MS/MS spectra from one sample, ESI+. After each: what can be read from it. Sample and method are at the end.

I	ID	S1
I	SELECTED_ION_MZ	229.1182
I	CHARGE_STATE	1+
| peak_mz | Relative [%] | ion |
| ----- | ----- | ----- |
| 70.0658 | 100 | C4H8N+ |
| 211.0764 | 20 |  |
| 86.0971 | 6 | C5H12N+ |
| 227.0820 | 6 |  |
| 209.0715 | 4 |  |
| 155.1181 | 3 |  |
Result: Likely formula C10H16N2O4 ([M+H]+, ion C10H17N2O4+). Class: Carboxylic acids and derivatives. Observed at 7.3 min.

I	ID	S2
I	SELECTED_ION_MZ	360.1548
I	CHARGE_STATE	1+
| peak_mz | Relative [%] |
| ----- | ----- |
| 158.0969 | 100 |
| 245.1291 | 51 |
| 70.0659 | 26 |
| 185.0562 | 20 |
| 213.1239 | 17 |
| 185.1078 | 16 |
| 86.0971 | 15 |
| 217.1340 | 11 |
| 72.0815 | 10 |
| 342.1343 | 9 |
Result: Unassigned. Observed at 7.2 min.

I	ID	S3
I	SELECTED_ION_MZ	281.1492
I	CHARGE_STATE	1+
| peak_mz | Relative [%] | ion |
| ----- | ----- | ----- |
| 281.1502 | 100 | precursor |
| 96.0450 | 32 | C5H6NO+ |
| 158.1180 | 11 | C8H16NO2+ |
| 235.1448 | 11 | C13H19N2O2+ |
| 86.0972 | 5 | C5H12N+ |
| 130.0865 | 2 | C6H12NO2+ |
| 102.0555 | 2 | C4H8NO2+ |
| 140.1074 | 1 | C8H14NO+ |
| 112.1126 | 1 | C7H14N+ |
| 154.0867 | 1 |  |
Result: Ion formula C14H21N2O4+; adduct and structure open. Class: Carboxylic acids and derivatives. Observed at 7.3 min.

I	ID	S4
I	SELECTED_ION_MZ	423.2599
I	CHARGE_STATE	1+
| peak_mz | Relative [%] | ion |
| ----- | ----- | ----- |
| 213.1240 | 100 | C10H17N2O3+ |
| 70.0659 | 85 | C4H8N+ |
| 86.0972 | 19 | C5H12N+ |
| 116.0711 | 15 | C5H10NO2+ |
| 211.1447 | 15 | C11H19N2O2+ |
| 183.1498 | 14 | C10H19N2O+ |
| 120.0813 | 11 | C8H10N+ |
| 326.2083 | 10 | C16H28N3O4+ |
| 96.0451 | 9 | C5H6NO+ |
| 227.1029 | 9 | C10H15N2O4+ |
Result: Likely formula C21H34N4O5 ([M+H]+, ion C21H35N4O5+). Class: Polypeptides. Observed at 7.3 min.

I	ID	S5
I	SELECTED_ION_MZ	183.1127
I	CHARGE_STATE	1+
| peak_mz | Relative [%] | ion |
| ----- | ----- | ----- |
| 183.1131 | 100 | precursor |
| 165.1026 | 66 | C9H13N2O+ |
| 135.0920 | 12 | C8H11N2+ |
| 123.0921 | 10 | C7H11N2+ |
| 139.0870 | 3 | C7H11N2O+ |
Result: Ion formula C9H15N2O2+; adduct and structure open. Observed at 7.3 min.

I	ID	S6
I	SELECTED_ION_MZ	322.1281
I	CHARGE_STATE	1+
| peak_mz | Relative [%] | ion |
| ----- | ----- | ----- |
| 163.0757 | 100 | C10H11O2+ |
| 268.0974 | 78 | C16H14NO3+ |
| 226.0869 | 73 | C14H12NO2+ |
| 216.0662 | 69 | C12H10NO3+ |
| 286.1080 | 62 | C16H16NO4+ |
| 244.0974 | 62 | C14H14NO3+ |
| 240.1026 | 26 | C15H14NO2+ |
| 188.0710 | 25 | C11H10NO2+ |
| 198.0917 | 25 | C13H12NO+ |
| 216.1017 | 20 |  |
Result: Likely formula C16H19NO6 ([M+H]+, ion C16H20NO6+). Observed at 7.2 min.

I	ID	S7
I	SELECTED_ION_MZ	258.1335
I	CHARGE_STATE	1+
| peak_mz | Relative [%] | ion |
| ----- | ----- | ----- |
| 120.0813 | 100 | C8H10N+ |
| 212.1287 | 42 | C11H18NO3+ |
| 258.1352 | 38 | precursor |
| 84.0452 | 26 | C4H6NO+ |
| 231.1135 | 24 |  |
| 143.0582 | 21 |  |
| 97.0291 | 18 | C5H5O2+ |
| 81.0342 | 12 | C5H5O+ |
| 112.0763 | 12 | C6H10NO+ |
| 86.0972 | 12 | C5H12N+ |
Result: Ion formula C12H20NO5+; adduct and structure open. Observed at 7.3 min.

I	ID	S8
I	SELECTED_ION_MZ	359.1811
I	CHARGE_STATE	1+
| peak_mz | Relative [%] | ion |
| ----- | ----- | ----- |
| 86.0972 | 100 | C5H12N+ |
| 70.0659 | 73 | C4H8N+ |
| 158.0967 | 71 | C11H12N+ |
| 182.0818 | 57 | C9H12NO3+ |
| 72.0815 | 35 | C4H10N+ |
| 88.0400 | 33 | C3H6NO2+ |
| 96.0451 | 31 | C5H6NO+ |
| 215.1398 | 29 | C10H19N2O3+ |
| 341.1665 | 28 |  |
| 213.1238 | 23 | C10H17N2O3+ |
Result: Tentative composition C16H27N2O7+. This ion alone may not settle the call. Observed at 7.3 min.

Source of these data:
Source given for the study: cereal vinegar sediment (food)
Acquired on: Q Exactive HF-X
Sample: method: positive mode, HSS T3, Q Exactive HF-X; extract: 80% methanol; material: cereal vinegar sediment
Study: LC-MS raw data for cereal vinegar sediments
